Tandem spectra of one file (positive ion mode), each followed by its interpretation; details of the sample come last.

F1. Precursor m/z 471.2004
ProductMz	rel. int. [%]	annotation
107.0492	12.5	C7H7O+
131.0493	6.6	C9H7O+
133.0648	16.3	C9H9O+
137.0596	19.8	C8H9O2+
147.0442	5.1	C9H7O2+
147.0809	6.8	C10H11O+
151.0756	10.6	C9H11O2+
157.0644	6.7	C11H9O+
161.0596	14.3	C10H9O2+
162.0674	17.5	C10H10O2+•
163.0755	4.8	C10H11O2+
175.0753	4.2	C11H11O2+
185.0955	9.4	C13H13O+
229.0858	7.2	C14H13O3+
235.0758	10.2	C16H11O2+
249.1274	4.6	C18H17O+
255.1010	7.2	C16H15O3+
267.1013	5.1	C17H15O3+
277.1214	8.7	C19H17O2+
309.1480	100.0	C20H21O3+
310.1508	8.6
What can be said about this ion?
Ion formula probably C26H31O8+. It comes off at 4.2 min.

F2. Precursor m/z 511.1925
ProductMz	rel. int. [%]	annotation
55.0547	7.0	C4H7+
59.0497	7.3	C3H7O+
81.0700	6.6	C6H9+
85.0652	6.2	C5H9O+
93.0699	8.3	C7H9+
95.0849	7.0	C7H11+
97.0650	7.5	C6H9O+
107.0856	8.5	C8H11+
109.0652	7.0	C7H9O+
125.0962	9.1	C8H13O+
135.0800	7.7	C9H11O+
137.0590	6.4	C8H9O2+
151.1113	7.1	C10H15O+
155.1061	8.3	C9H15O2+
175.8941	5.6
213.0312	5.6
243.9288	6.5
256.1161	6.3
260.9462	6.2
405.1573	7.0
474.0341	5.9
511.1931	100.0	C26H32NaO9+ precursor
Which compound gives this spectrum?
C26H32NaO9+; most likely C26H32O9 as [M+Na]+. No structure assigned. This ion alone may not settle the call. It comes off at 4.2 min.

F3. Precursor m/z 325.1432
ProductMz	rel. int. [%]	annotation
103.0542	10.7	C8H7+
105.0699	12.2	C8H9+
107.0491	100.0	C7H7O+
117.0699	14.0	C9H9+
131.0493	11.3	C9H7O+
133.0648	84.1	C9H9O+
137.0597	11.5	C8H9O2+
145.0647	11.7	C10H9O+
146.0362	20.2	C9H6O2+•
147.0442	11.9	C9H7O2+
147.0804	28.9	C10H11O+
153.0547	50.3	C8H9O3+
165.0549	9.4	C9H9O3+
177.0546	62.3	C10H9O3+
178.0624	65.4	C10H10O3+•
179.0701	24.0	C10H11O3+
185.0961	18.6	C13H13O+
187.0754	9.4	C12H11O2+
191.0702	31.3	C11H11O3+
245.0808	11.0	C14H13O4+
271.0960	12.0	C16H15O4+
325.1425	80.0	C20H21O4+ precursor
Identity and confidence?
Ion formula C20H21O4+; adduct and structure open. It comes off at 4.2 min.

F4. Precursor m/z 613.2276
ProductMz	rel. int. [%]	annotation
131.0491	12.3	C9H7O+
137.0600	21.7	C8H9O2+
151.0391	31.8	C8H7O3+
161.0599	5.2	C10H9O2+
163.0752	10.2	C10H11O2+
167.0703	76.4	C9H11O3+
173.0595	11.9	C11H9O2+
180.1018	50.9
181.0493	69.7	C9H9O4+
181.1055	12.3
187.0754	10.1	C12H11O2+
191.0701	100.0	C11H11O3+
195.0649	10.1	C10H11O4+
207.1011	4.0
209.0798	4.3
233.0811	10.6	C13H13O4+
235.0969	4.1	C13H15O4+
263.0915	4.2	C14H15O5+
357.1326	4.3	C20H21O6+
387.1449	8.4	C21H23O7+
417.1549	4.2	C22H25O8+
Best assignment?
Level 3: related to the [M+H]+ ion of HDPP-syringaresinol, COc1cc(C(=O)C(CO)Oc2c(OC)cc(C3OCC4C(c5cc(OC)c(O)c(OC)c5)OCC34)cc2OC)cc(OC)c1O, with -CH2O (-30.0106 Da). 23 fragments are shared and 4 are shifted. That gives C32H36O12 ([M+H]+). The scaffold is a hypothesis. It comes off at 4.3 min.

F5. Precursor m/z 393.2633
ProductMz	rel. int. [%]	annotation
69.0339	20.7	C4H5O+
71.0495	30.3	C4H7O+
85.0649	21.1	C5H9O+
93.0700	25.5	C7H9+
95.0490	19.3	C6H7O+
95.0857	33.8	C7H11+
99.0441	34.1	C5H7O2+
107.0855	30.3	C8H11+
109.0649	30.8	C7H9O+
119.0856	24.6	C9H11+
123.0804	31.0	C8H11O+
125.0961	100.0	C8H13O+
127.1118	34.1	C8H15O+
135.0804	22.9	C9H11O+
137.0960	20.0	C9H13O+
149.0962	24.7	C10H13O+
151.1120	19.3	C10H15O+
153.0912	20.4	C9H13O2+
161.0962	20.3	C11H13O+
163.1117	27.6	C11H15O+
165.0911	26.6	C10H13O2+
205.1229	18.9	C13H17O2+
Identity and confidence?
Ion formula probably C23H37O5+. This ion alone may not settle the call. It comes off at 4.3 min.

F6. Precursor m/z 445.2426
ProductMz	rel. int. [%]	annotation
55.0547	25.0	C4H7+
59.0496	9.8	C3H7O+
67.0546	48.6	C5H7+
79.0545	11.8	C6H7+
81.0700	16.0	C6H9+
83.0856	26.8	C6H11+
93.0701	16.1	C7H9+
95.0856	15.0	C7H11+
97.1012	79.9	C7H13+
107.0856	28.4	C8H11+
109.1012	85.4	C8H13+
111.0804	14.3	C7H11O+
119.0853	17.0	C9H11+
125.0960	100.0	C8H13O+
137.0960	15.2	C9H13O+
153.0909	14.8	C9H13O2+
155.1068	27.8	C9H15O2+
171.1015	11.2	C9H15O3+
173.1173	81.6	C9H17O3+
189.1119	73.8	C9H17O4+
227.1276	32.3	C12H19O4+
445.2455	33.1	C22H37O9+ precursor
What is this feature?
C22H37O9+; most likely C22H36O9 as [M+H]+. No structure assigned. It comes off at 4.3 min.

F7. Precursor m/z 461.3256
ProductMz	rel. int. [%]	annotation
69.0338	28.2	C4H5O+
71.0495	26.3	C4H7O+
81.0700	16.0	C6H9+
93.0698	26.9	C7H9+
95.0856	28.0	C7H11+
99.0439	41.1	C5H7O2+
99.0800	26.2	C6H11O+
107.0853	49.2	C8H11+
121.1010	31.1	C9H13+
123.0803	38.2	C8H11O+
125.0961	100.0	C8H13O+
127.1117	35.6	C8H15O+
133.1013	31.3	C10H13+
145.1012	27.6	C11H13+
147.1169	28.1	C11H15+
149.0963	38.9	C10H13O+
161.0961	26.5	C11H13O+
163.1123	49.6	C11H15O+
165.0917	24.1	C10H13O2+
165.1264	24.1	C11H17O+
167.1065	28.0	C10H15O2+
189.1270	25.5	C13H17O+
Which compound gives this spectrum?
Ion formula C28H45O5+; adduct and structure open. It comes off at 4.4 min.

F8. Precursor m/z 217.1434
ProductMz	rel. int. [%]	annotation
55.0183	4.8	C3H3O+
55.0547	72.6	C4H7+
57.0340	29.7	C3H5O+
67.0545	17.4	C5H7+
69.0702	18.6	C5H9+
79.0544	39.1	C6H7+
81.0700	22.4	C6H9+
83.0493	8.2	C5H7O+
83.0857	37.4	C6H11+
97.1012	100.0	C7H13+
105.0699	5.3	C8H9+
107.0855	38.3	C8H11+
119.0855	5.0	C9H11+
125.0960	51.4	C8H13O+
131.0854	5.6	C10H11+
143.1064	5.3	C8H15O2+
145.1011	4.9	C11H13+
157.1013	7.4
159.1176	8.1
189.1278	4.7
199.1475	5.2
217.1436	71.4	C11H21O4+ precursor
Annotation?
Ion formula C11H21O4+; adduct and structure open. It comes off at 4.4 min.

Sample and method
Sample origin: Homo sapiens
Instrument: Q Exactive
Preparation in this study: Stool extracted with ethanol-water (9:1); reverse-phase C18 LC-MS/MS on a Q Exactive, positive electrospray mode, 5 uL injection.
Material: stool
Time: visit 1
Extract: ethanol-water (9:1)
Treatment: baseline (normal sleep)
Method: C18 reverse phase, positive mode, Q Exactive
Data set: ONR Primary - Stool
Tags: metabolomics, GNPS, Humans, Sleep
Repository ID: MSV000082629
